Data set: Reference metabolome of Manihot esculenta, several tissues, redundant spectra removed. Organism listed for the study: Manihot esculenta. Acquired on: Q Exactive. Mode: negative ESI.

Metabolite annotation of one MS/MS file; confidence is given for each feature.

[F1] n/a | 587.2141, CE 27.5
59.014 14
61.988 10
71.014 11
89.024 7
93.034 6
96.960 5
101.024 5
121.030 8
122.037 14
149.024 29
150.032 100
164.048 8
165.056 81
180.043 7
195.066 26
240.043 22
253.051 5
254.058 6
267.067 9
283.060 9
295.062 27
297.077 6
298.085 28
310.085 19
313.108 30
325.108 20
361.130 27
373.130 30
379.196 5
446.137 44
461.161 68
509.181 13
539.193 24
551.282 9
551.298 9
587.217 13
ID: Likely formula C30H36O12 ([M-H]-, ion C30H35O12-).
Assigned peaks: 587.217: precursor; 539.193: C29H31O10- (loss of CH4O2); 509.181: C28H29O9- (loss of C2H6O3); 461.161: C27H25O7- (loss of C3H10O5); 373.130: C20H21O7-; 361.130: C19H21O7-; 325.108: C19H17O5-; 313.108: C18H17O5-; 310.085: C18H14O5-•; 297.077: C17H13O5-; 283.060: C16H11O5-; 267.067: C16H11O4-; 253.051: C15H9O4-; 240.043: C14H8O4-•; 195.066: C10H11O4-; 165.056: C9H9O3-; 150.032: C8H6O3-•; 149.024: C8H5O3-; 122.037: C7H6O2-•; 121.030: C7H5O2-; 101.024: C4H5O3-; 93.034: C6H5O-; 89.024: C3H5O3-; 71.014: C3H3O2-; 59.014: C2H3O2-

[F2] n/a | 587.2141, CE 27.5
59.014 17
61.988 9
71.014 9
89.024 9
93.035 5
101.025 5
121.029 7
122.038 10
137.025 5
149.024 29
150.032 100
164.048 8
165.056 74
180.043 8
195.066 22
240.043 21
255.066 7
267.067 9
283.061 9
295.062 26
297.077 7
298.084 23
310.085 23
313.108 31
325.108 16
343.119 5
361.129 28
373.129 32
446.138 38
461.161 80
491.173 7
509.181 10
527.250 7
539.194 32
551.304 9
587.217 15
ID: Likely formula C30H36O12 ([M-H]-, ion C30H35O12-).
Assigned peaks: 587.217: precursor; 509.181: C28H29O9- (loss of C2H6O3); 461.161: C27H25O7- (loss of C3H10O5); 373.129: C20H21O7-; 361.129: C19H21O7-; 343.119: C19H19O6-; 325.108: C19H17O5-; 313.108: C18H17O5-; 310.085: C18H14O5-•; 298.084: C17H14O5-•; 297.077: C17H13O5-; 295.062: C17H11O5-; 283.061: C16H11O5-; 267.067: C16H11O4-; 255.066: C15H11O4-; 240.043: C14H8O4-•; 195.066: C10H11O4-; 165.056: C9H9O3-; 150.032: C8H6O3-•; 149.024: C8H5O3-; 137.025: C7H5O3-; 122.038: C7H6O2-•; 121.029: C7H5O2-; 101.025: C4H5O3-; 93.035: C6H5O-; 89.024: C3H5O3-; 71.014: C3H3O2-; 59.014: C2H3O2-

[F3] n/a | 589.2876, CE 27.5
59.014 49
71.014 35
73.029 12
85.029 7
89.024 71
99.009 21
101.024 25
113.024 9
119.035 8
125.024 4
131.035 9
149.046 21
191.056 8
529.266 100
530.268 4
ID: The ion is C28H45O13-.
Assigned peaks: 529.266: C26H41O11- (loss of C2H4O2); 191.056: C7H11O6-; 149.046: C5H9O5-; 131.035: C5H7O4-; 119.035: C4H7O4-; 113.024: C5H5O3-; 101.024: C4H5O3-; 99.009: C4H3O3-; 89.024: C3H5O3-; 85.029: C4H5O2-; 73.029: C3H5O2-; 71.014: C3H3O2-; 59.014: C2H3O2-

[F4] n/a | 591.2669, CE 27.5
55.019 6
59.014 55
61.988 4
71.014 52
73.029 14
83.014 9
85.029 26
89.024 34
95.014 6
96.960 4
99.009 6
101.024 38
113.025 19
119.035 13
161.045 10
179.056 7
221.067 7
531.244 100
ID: The ion is C27H43O14-.
Assigned peaks: 531.244: C25H39O12- (loss of C2H4O2); 221.067: C8H13O7-; 179.056: C6H11O6-; 161.045: C6H9O5-; 119.035: C4H7O4-; 113.025: C5H5O3-; 101.024: C4H5O3-; 99.009: C4H3O3-; 95.014: C5H3O2-; 89.024: C3H5O3-; 85.029: C4H5O2-; 83.014: C4H3O2-; 73.029: C3H5O2-; 71.014: C3H3O2-; 59.014: C2H3O2-; 55.019: C3H3O-

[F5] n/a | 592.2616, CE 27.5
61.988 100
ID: Unknown.
